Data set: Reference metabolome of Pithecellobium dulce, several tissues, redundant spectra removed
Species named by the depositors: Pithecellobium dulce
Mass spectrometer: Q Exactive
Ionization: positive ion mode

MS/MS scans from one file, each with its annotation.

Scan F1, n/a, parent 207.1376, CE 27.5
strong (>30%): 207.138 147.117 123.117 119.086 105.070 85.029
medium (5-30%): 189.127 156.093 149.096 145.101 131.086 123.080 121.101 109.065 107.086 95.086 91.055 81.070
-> Composition C13H19O2+; not identified further.
Fragment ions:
- 207.138 C13H19O2+ (precursor)
- 189.127 C13H17O+ (H2O lost)
- 149.096 C10H13O+ (C3H6O lost)
- 147.117 C11H15+ (C2H4O2 lost)
- 145.101 C11H13+ (C2H6O2 lost)
- 131.086 C10H11+ (C3H8O2 lost)
- 123.117 C9H15+ (C4H4O2 lost)
- 123.080 C8H11O+ (C5H8O lost)
- 121.101 C9H13+ (C4H6O2 lost)
- 119.086 C9H11+ (C4H8O2 lost)
- 109.065 C7H9O+ (C6H10O lost)
- 107.086 C8H11+ (C5H8O2 lost)
- 105.070 C8H9+ (C5H10O2 lost)
- 95.086 C7H11+ (C6H8O2 lost)
- 91.055 C7H7+ (C6H12O2 lost)
- 85.029 C4H5O2+ (C9H14 lost)
- 81.070 C6H9+ (C7H10O2 lost)

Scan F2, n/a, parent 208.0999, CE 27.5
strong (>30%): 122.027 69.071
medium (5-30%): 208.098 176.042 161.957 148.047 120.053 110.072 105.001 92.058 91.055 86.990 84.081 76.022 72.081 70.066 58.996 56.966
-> C8H18NO3S+; most likely C8H17NO3S as [M+H]+. No structure assigned.
Fragment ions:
- 208.098 C8H18NO3S+ (precursor)
- 122.027 C3H8NO2S+ (C5H10O lost)
- 105.001 C3H5O2S+ (C5H13NO lost)
- 91.055 C7H7+ (CH11NO3S lost)
- 86.990 C3H3OS+ (C5H15NO2 lost)
- 84.081 C5H10N+ (C3H8O3S lost)
- 76.022 C2H6NS+ (C6H12O3 lost)
- 72.081 C4H10N+ (C4H8O3S lost)
- 70.066 C4H8N+ (C4H10O3S lost)
- 69.071 C5H9+ (C3H9NO3S lost)
- 58.996 C2H3S+ (C6H15NO3 lost)
Candidates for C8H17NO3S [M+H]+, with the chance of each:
- Felinine, CC(C)(CCO)SCC(N)C(=O)O: 0.38
- S-(4-hydroxy-3-methylbutan-2-yl)-cysteine, CC(CO)C(C)SCC(N)C(=O)O: 0.09
- 3-sulfanylpentan-1-ol-cysteine, CCC(CCO)SCC(N)C(=O)O: 0.06
- not listed: 0.47

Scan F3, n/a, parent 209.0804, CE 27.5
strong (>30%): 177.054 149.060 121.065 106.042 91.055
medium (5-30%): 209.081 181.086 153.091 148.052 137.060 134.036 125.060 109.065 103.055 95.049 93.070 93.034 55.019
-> Composition C11H13O4+; not identified further.
Fragment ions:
- 209.081 C11H13O4+ (precursor)
- 181.086 C10H13O3+ (CO lost)
- 177.054 C10H9O3+ (CH4O lost)
- 153.091 C9H13O2+ (C2O2 lost)
- 149.060 C9H9O2+ (C2H4O2 lost)
- 148.052 C9H8O2+•
- 137.060 C8H9O2+ (C3H4O2 lost)
- 134.036 C8H6O2+•
- 125.060 C7H9O2+ (C4H4O2 lost)
- 121.065 C8H9O+ (C3H4O3 lost)
- 109.065 C7H9O+ (C4H4O3 lost)
- 106.042 C7H6O+•
- 103.055 C8H7+ (C3H6O4 lost)
- 95.049 C6H7O+ (C5H6O3 lost)
- 93.070 C7H9+ (C4H4O4 lost)
- 93.034 C6H5O+ (C5H8O3 lost)
- 91.055 C7H7+ (C4H6O4 lost)
- 55.019 C3H3O+ (C8H10O3 lost)

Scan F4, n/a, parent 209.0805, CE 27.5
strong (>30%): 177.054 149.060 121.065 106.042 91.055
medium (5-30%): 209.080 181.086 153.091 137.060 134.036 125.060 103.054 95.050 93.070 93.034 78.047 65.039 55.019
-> Composition C11H13O4+; not identified further.
Fragment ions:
- 209.080 C11H13O4+ (precursor)
- 181.086 C10H13O3+ (CO lost)
- 177.054 C10H9O3+ (CH4O lost)
- 153.091 C9H13O2+ (C2O2 lost)
- 149.060 C9H9O2+ (C2H4O2 lost)
- 137.060 C8H9O2+ (C3H4O2 lost)
- 134.036 C8H6O2+•
- 125.060 C7H9O2+ (C4H4O2 lost)
- 121.065 C8H9O+ (C3H4O3 lost)
- 106.042 C7H6O+•
- 103.054 C8H7+ (C3H6O4 lost)
- 95.050 C6H7O+ (C5H6O3 lost)
- 93.070 C7H9+ (C4H4O4 lost)
- 93.034 C6H5O+ (C5H8O3 lost)
- 91.055 C7H7+ (C4H6O4 lost)
- 65.039 C5H5+ (C6H8O4 lost)
- 55.019 C3H3O+ (C8H10O3 lost)

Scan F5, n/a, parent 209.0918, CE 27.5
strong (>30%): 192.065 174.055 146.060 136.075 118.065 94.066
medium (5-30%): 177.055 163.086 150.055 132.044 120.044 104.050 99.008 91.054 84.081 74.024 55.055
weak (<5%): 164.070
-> [M+H]+, C10H12N2O3, Nc1ccccc1C(=O)CC(N)C(=O)O, Kynurenine [level 2].
Fragment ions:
- 192.065 C10H10NO3+ (NH3 lost)
- 174.055 C10H8NO2+ (H2O + NH3 lost)
- 164.070 C9H10NO2+ (CH3NO lost)
- 163.086 C9H11N2O+ (CH2O2 lost)
- 150.055 C8H8NO2+ (C2H5NO lost)
- 146.060 C9H8NO+ (CH5NO2 lost)
- 136.075 C8H10NO+ (piece *CC(=O)c1ccccc1N)
- 132.044 C8H6NO+ (C2H7NO2 lost)
- 120.044 C7H6NO+ (piece *C(=O)c1ccccc1N)
- 118.065 C8H8N+ (C2H5NO3 lost)
- 104.050 C7H6N+ (C3H7NO3 lost)
- 99.008 C4H3O3+ (C6H10N2 lost)
- 94.066 C6H8N+ (piece *c1ccccc1N)
- 74.024 C2H4NO2+ (C8H9NO lost)

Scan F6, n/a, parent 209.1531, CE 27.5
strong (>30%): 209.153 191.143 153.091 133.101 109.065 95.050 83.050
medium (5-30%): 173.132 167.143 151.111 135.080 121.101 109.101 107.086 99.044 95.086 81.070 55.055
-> Composition C13H21O2+; not identified further.
Fragment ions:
- 209.153 C13H21O2+ (precursor)
- 191.143 C13H19O+ (H2O lost)
- 173.132 C13H17+ (2 H2O lost)
- 167.143 C11H19O+ (C2H2O lost)
- 153.091 C9H13O2+ (C4H8 lost)
- 151.111 C10H15O+ (C3H6O lost)
- 135.080 C9H11O+ (C4H10O lost)
- 133.101 C10H13+ (C3H8O2 lost)
- 121.101 C9H13+ (C4H8O2 lost)
- 109.101 C8H13+ (C5H8O2 lost)
- 109.065 C7H9O+ (C6H12O lost)
- 107.086 C8H11+ (C5H10O2 lost)
- 99.044 C5H7O2+ (C8H14 lost)
- 95.086 C7H11+ (C6H10O2 lost)
- 95.050 C6H7O+ (C7H14O lost)
- 83.050 C5H7O+ (C8H14O lost)
- 81.070 C6H9+ (C7H12O2 lost)
- 55.055 C4H7+ (C9H14O2 lost)

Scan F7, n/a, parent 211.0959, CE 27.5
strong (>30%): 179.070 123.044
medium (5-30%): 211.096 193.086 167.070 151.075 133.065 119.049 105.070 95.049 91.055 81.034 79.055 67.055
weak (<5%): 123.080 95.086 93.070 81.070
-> Composition C11H15O4+; not identified further.
Fragment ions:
- 211.096 C11H15O4+ (precursor)
- 193.086 C11H13O3+ (H2O lost)
- 179.070 C10H11O3+ (CH4O lost)
- 167.070 C9H11O3+ (C2H4O lost)
- 151.075 C9H11O2+ (C2H4O2 lost)
- 133.065 C9H9O+ (C2H6O3 lost)
- 123.080 C8H11O+ (C3H4O3 lost)
- 123.044 C7H7O2+ (C4H8O2 lost)
- 119.049 C8H7O+ (C3H8O3 lost)
- 105.070 C8H9+ (C3H6O4 lost)
- 95.086 C7H11+ (C4H4O4 lost)
- 95.049 C6H7O+ (C5H8O3 lost)
- 93.070 C7H9+ (C4H6O4 lost)
- 91.055 C7H7+ (C4H8O4 lost)
- 81.070 C6H9+ (C5H6O4 lost)
- 81.034 C5H5O+ (C6H10O3 lost)
- 79.055 C6H7+ (C5H8O4 lost)
- 67.055 C5H7+ (C6H8O4 lost)

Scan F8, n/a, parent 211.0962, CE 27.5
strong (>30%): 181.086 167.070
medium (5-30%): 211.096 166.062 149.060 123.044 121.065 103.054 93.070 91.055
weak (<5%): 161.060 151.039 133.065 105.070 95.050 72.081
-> Composition C11H15O4+; not identified further.
Fragment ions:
- 211.096 C11H15O4+ (precursor)
- 181.086 C10H13O3+ (CH2O lost)
- 167.070 C9H11O3+ (C2H4O lost)
- 161.060 C10H9O2+ (CH6O2 lost)
- 149.060 C9H9O2+ (C2H6O2 lost)
- 123.044 C7H7O2+ (C4H8O2 lost)
- 121.065 C8H9O+ (C3H6O3 lost)
- 103.054 C8H7+ (C3H8O4 lost)
- 95.050 C6H7O+ (C5H8O3 lost)
- 93.070 C7H9+ (C4H6O4 lost)
- 91.055 C7H7+ (C4H8O4 lost)

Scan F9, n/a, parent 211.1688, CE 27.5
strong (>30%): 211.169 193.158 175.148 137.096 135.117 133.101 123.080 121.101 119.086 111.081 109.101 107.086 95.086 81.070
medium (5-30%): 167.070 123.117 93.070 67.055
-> Composition C13H23O2+; not identified further.
Fragment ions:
- 211.169 C13H23O2+ (precursor)
- 193.158 C13H21O+ (H2O lost)
- 175.148 C13H19+ (2 H2O lost)
- 137.096 C9H13O+ (C4H10O lost)
- 135.117 C10H15+ (C3H8O2 lost)
- 133.101 C10H13+ (C3H10O2 lost)
- 123.117 C9H15+ (C4H8O2 lost)
- 123.080 C8H11O+ (C5H12O lost)
- 121.101 C9H13+ (C4H10O2 lost)
- 111.081 C7H11O+ (C6H12O lost)
- 109.101 C8H13+ (C5H10O2 lost)
- 107.086 C8H11+ (C5H12O2 lost)
- 95.086 C7H11+ (C6H12O2 lost)
- 93.070 C7H9+ (C6H14O2 lost)
- 81.070 C6H9+ (C7H14O2 lost)
- 67.055 C5H7+ (C8H16O2 lost)

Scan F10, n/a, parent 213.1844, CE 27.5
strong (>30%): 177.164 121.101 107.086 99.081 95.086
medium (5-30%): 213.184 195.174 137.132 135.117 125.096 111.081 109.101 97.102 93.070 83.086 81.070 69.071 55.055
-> C13H25O2+; most likely C13H24O2 as [M+H]+. No structure assigned.
Fragment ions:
- 213.184 C13H25O2+ (precursor)
- 195.174 C13H23O+ (H2O lost)
- 177.164 C13H21+ (2 H2O lost)
- 137.132 C10H17+ (C3H8O2 lost)
- 135.117 C10H15+ (C3H10O2 lost)
- 125.096 C8H13O+ (C5H12O lost)
- 111.081 C7H11O+ (C6H14O lost)
- 109.101 C8H13+ (C5H12O2 lost)
- 107.086 C8H11+ (C5H14O2 lost)
- 99.081 C6H11O+ (C7H14O lost)
- 97.102 C7H13+ (C6H12O2 lost)
- 95.086 C7H11+ (C6H14O2 lost)
- 93.070 C7H9+ (C6H16O2 lost)
- 83.086 C6H11+ (C7H14O2 lost)
- 81.070 C6H9+ (C7H16O2 lost)
- 69.071 C5H9+ (C8H16O2 lost)
- 55.055 C4H7+ (C9H18O2 lost)

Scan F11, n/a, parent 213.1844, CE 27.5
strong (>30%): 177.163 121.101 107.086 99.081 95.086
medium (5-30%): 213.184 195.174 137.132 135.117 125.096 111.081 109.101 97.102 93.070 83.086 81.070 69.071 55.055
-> C13H25O2+; most likely C13H24O2 as [M+H]+. No structure assigned.
Fragment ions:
- 213.184 C13H25O2+ (precursor)
- 195.174 C13H23O+ (H2O lost)
- 177.163 C13H21+ (2 H2O lost)
- 137.132 C10H17+ (C3H8O2 lost)
- 135.117 C10H15+ (C3H10O2 lost)
- 125.096 C8H13O+ (C5H12O lost)
- 111.081 C7H11O+ (C6H14O lost)
- 109.101 C8H13+ (C5H12O2 lost)
- 107.086 C8H11+ (C5H14O2 lost)
- 99.081 C6H11O+ (C7H14O lost)
- 97.102 C7H13+ (C6H12O2 lost)
- 95.086 C7H11+ (C6H14O2 lost)
- 93.070 C7H9+ (C6H16O2 lost)
- 83.086 C6H11+ (C7H14O2 lost)
- 81.070 C6H9+ (C7H16O2 lost)
- 69.071 C5H9+ (C8H16O2 lost)
- 55.055 C4H7+ (C9H18O2 lost)

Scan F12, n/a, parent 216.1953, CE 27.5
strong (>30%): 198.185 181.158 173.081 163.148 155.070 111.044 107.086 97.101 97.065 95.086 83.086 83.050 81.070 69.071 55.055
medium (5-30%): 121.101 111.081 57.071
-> Composition C12H26NO2+; not identified further.
Fragment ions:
- 198.185 C12H24NO+ (H2O lost)
- 181.158 C12H21O+ (H2O + NH3 lost)
- 163.148 C12H19+ (2 H2O + NH3 lost)
- 121.101 C9H13+ (C3H13NO2 lost)
- 111.081 C7H11O+ (C5H15NO lost)
- 107.086 C8H11+ (C4H15NO2 lost)
- 97.101 C7H13+ (C5H13NO2 lost)
- 97.065 C6H9O+ (C6H17NO lost)
- 95.086 C7H11+ (C5H15NO2 lost)
- 83.086 C6H11+ (C6H15NO2 lost)
- 83.050 C5H7O+ (C7H19NO lost)
- 81.070 C6H9+ (C6H17NO2 lost)
- 69.071 C5H9+ (C7H17NO2 lost)
- 57.071 C4H9+ (C8H17NO2 lost)
- 55.055 C4H7+ (C8H19NO2 lost)
